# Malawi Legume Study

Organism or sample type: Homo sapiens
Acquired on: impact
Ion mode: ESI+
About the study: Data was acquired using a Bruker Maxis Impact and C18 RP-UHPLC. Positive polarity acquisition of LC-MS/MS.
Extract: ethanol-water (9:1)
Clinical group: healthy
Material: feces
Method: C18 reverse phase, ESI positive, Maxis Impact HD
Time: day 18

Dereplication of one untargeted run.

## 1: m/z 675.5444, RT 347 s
strong (>30%): 184.074 [C5H15NO4P+]
medium (5-30%): 185.074 266.281 536.517 538.518 [C34H68NO3+] 539.521 675.538 [precursor]
weak (<5%): 86.096 109.103 151.147 159.090 183.962 252.269 255.107 259.085 264.281 271.060 290.808 321.056 327.311 328.068 329.189 339.302 343.299 [C24H39O+] 357.302 365.136 367.127 431.186 442.142 474.377 506.327 508.208 537.484 592.236 613.034 643.999
[M+H]+ of SM 32:1;O2, C37H75N2O6P (rule-based lipid annotation). Sum composition; the individual chains are not resolved.

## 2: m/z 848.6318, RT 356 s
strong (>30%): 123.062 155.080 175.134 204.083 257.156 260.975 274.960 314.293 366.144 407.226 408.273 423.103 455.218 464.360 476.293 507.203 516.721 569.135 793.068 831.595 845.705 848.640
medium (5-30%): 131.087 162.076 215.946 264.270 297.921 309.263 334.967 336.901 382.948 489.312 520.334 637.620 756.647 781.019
Unknown.

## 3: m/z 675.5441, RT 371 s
strong (>30%): 184.073 [C5H15NO4P+]
medium (5-30%): 125.001 [C2H6O4P+] 185.075 537.482 538.521 [C34H68NO3+] 539.529 675.547 [precursor]
weak (<5%): 84.078 109.097 169.195 183.983 206.081 237.222 292.179 308.299 317.066 326.301 332.138 337.071 365.145 367.293 369.217 405.269 415.240 438.655 449.211 461.250 478.270 496.514 520.509 [C34H66NO2+] 531.774 536.490 542.220 655.364 672.442 673.062
SM 32:1;O2, C37H75N2O6P, [M+H]+; sphingomyelin by its class-specific fragments.

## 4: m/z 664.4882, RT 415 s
strong (>30%): 523.469 [C33H63O4+] 524.504 [C33H66NO3+] 525.509
medium (5-30%): 80.950 95.089 107.892 123.118 [C9H15+] 252.268 [C17H34N+] 299.250 312.288 [C19H38NO2+] 327.323 337.097 364.275 389.314 455.218 476.473 506.498 520.506 [C34H66NO2+] 521.468 [C30H66O4P+] 522.518 537.006 610.985 614.414 664.488 [precursor]
weak (<5%): 137.133 [C10H17+] 221.874 253.927 280.262 [C18H34NO+] 294.277 [C19H36NO+] 326.306 [C20H40NO2+] 411.682 431.199 518.846 524.350 622.043 637.384
Lipid: PE 30:0 (C35H70NO8P, [M+H]+). Sum composition; the individual chains are not resolved.
